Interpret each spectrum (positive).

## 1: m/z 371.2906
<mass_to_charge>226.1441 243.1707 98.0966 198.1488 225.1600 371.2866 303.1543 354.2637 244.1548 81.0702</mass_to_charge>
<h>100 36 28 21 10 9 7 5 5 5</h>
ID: Composition C20H39N2O4+; not identified further. Observed at 528 s.
Assigned peaks: 81.0702 = C6H9+; 98.0966 = C6H12N+; 198.1488 = C11H20NO2+; 225.1600 = C12H21N2O2+; 226.1441 = C12H20NO3+; 243.1707 = C12H23N2O3+; 244.1548 = C12H22NO4+; 354.2637 = C20H36NO4+ (NH3 lost); 371.2866 = C20H39N2O4+ (precursor)

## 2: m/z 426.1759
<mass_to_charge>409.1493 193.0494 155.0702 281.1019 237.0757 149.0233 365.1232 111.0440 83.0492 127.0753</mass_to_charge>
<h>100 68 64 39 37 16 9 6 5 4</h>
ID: C20H28NO9+; most likely C20H24O9 as [M+NH4]+. No structure assigned. Likely class: Carboxylic acids and derivatives. Observed at 528 s.
Assigned peaks: 83.0492 = C5H7O+; 111.0440 = C6H7O2+; 127.0753 = C7H11O2+; 149.0233 = C8H5O3+; 155.0702 = C8H11O3+; 193.0494 = C10H9O4+; 237.0757 = C12H13O5+; 281.1019 = C14H17O6+; 365.1232 = C18H21O8+ (C2H7NO lost); 409.1493 = C20H25O9+ (NH3 lost)
Chance of each structure for C20H24O9 [M+NH4]+: O=C1CCCCC(=O)OCCOC(=O)c2cccc(c2)C(=O)OCCOCCO1: 0.10; O=C1CCCCC(=O)OCCOC(=O)c2ccccc2C(=O)OCCOCCO1: 0.05; something else: 0.85

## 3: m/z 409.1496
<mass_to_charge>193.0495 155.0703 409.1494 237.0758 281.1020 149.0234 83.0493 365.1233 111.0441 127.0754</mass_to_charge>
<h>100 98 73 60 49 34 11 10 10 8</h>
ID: Composition C20H25O9+; not identified further. Likely class: Carboxylic acids and derivatives. Observed at 529 s.
Assigned peaks: 83.0493 = C5H7O+; 111.0441 = C6H7O2+; 127.0754 = C7H11O2+; 149.0234 = C8H5O3+; 155.0703 = C8H11O3+; 193.0495 = C10H9O4+; 237.0758 = C12H13O5+; 281.1020 = C14H17O6+; 365.1233 = C18H21O8+ (C2H4O lost); 409.1494 = C20H25O9+ (precursor)

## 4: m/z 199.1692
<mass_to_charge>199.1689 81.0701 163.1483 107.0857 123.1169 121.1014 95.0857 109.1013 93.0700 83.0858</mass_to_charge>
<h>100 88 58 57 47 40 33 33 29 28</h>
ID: Composition C12H23O2+; not identified further. Observed at 531 s.
Assigned peaks: 81.0701 = C6H9+; 83.0858 = C6H11+; 93.0700 = C7H9+; 95.0857 = C7H11+; 107.0857 = C8H11+ (C4H12O2 lost); 109.1013 = C8H13+ (C4H10O2 lost); 121.1014 = C9H13+ (C3H10O2 lost); 123.1169 = C9H15+ (C3H8O2 lost); 163.1483 = C12H19+ (2 H2O lost); 199.1689 = C12H23O2+ (precursor)

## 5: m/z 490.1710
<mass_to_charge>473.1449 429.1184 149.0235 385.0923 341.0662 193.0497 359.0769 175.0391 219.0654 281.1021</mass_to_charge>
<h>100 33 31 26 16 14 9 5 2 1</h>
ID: C24H28NO10+; most likely C24H24O10 as [M+NH4]+. No structure assigned. Likely class: Carboxylic acids and derivatives. Observed at 531 s.
Assigned peaks: 149.0235 = C8H5O3+; 175.0391 = C10H7O3+; 193.0497 = C10H9O4+; 341.0662 = C18H13O7+; 359.0769 = C18H15O8+; 385.0923 = C20H17O8+; 429.1184 = C22H21O9+ (C2H7NO lost); 473.1449 = C24H25O10+ (NH3 lost)
Chance of each structure for C24H24O10 [M+NH4]+: O=C1OCCOCCOC(=O)c2ccc(cc2)C(=O)OCCOCCOC(=O)c2ccc1cc2: 0.22; O=C1OCCOCCOC(=O)c2cccc(c2)C(=O)OCCOCCOC(=O)c2cccc1c2: 0.13; O=C1OCCOCCOC(=O)c2ccccc2C(=O)OCCOCCOC(=O)c2ccccc21: 0.05; something else: 0.60

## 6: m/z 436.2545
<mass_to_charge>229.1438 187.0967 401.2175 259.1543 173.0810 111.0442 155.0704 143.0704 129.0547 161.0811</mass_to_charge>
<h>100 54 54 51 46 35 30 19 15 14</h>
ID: C20H38NO9+; most likely C20H34O9 as [M+NH4]+. No structure assigned. Observed at 532 s.
Assigned peaks: 111.0442 = C6H7O2+; 129.0547 = C6H9O3+; 143.0704 = C7H11O3+; 155.0704 = C8H11O3+; 161.0811 = C7H13O4+; 173.0810 = C8H13O4+; 187.0967 = C9H15O4+; 229.1438 = C12H21O4+; 259.1543 = C13H23O5+; 401.2175 = C20H33O8+ (H2O + NH3 lost)

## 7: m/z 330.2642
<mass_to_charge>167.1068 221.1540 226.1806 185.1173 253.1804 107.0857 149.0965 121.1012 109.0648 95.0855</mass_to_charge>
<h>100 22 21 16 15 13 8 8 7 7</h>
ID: Composition C18H36NO4+; not identified further. Observed at 534 s.
Assigned peaks: 95.0855 = C7H11+; 107.0857 = C8H11+; 109.0648 = C7H9O+; 121.1012 = C9H13+; 149.0965 = C10H13O+; 167.1068 = C10H15O2+; 185.1173 = C10H17O3+; 226.1806 = C13H24NO2+; 253.1804 = C15H25O3+ (C3H11NO lost)

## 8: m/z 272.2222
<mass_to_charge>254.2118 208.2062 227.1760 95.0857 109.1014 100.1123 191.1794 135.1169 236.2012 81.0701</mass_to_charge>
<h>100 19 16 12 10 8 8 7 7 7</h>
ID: C15H30NO3+; most likely C15H29NO3 as [M+H]+. No structure assigned. Observed at 536 s.
Assigned peaks: 81.0701 = C6H9+; 95.0857 = C7H11+; 100.1123 = C6H14N+; 109.1014 = C8H13+; 135.1169 = C10H15+; 191.1794 = C14H23+ (CH7NO3 lost); 208.2062 = C14H26N+ (CH2O2 + H2O lost); 236.2012 = C15H26NO+ (2 H2O lost); 254.2118 = C15H28NO2+ (H2O lost)
Chance of each structure for C15H29NO3 [M+H]+: 15-amino-15-oxopentadecanoic acid, NC(=O)CCCCCCCCCCCCCC(=O)O (in silico): 0.16; something else: 0.84

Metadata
Source given for the study: environmental samples
MS platform: Q Exactive
Material: reef water dissolved organic matter
Setting: coral reef
Study: Moorea2021 Diel PearlJam Recharge
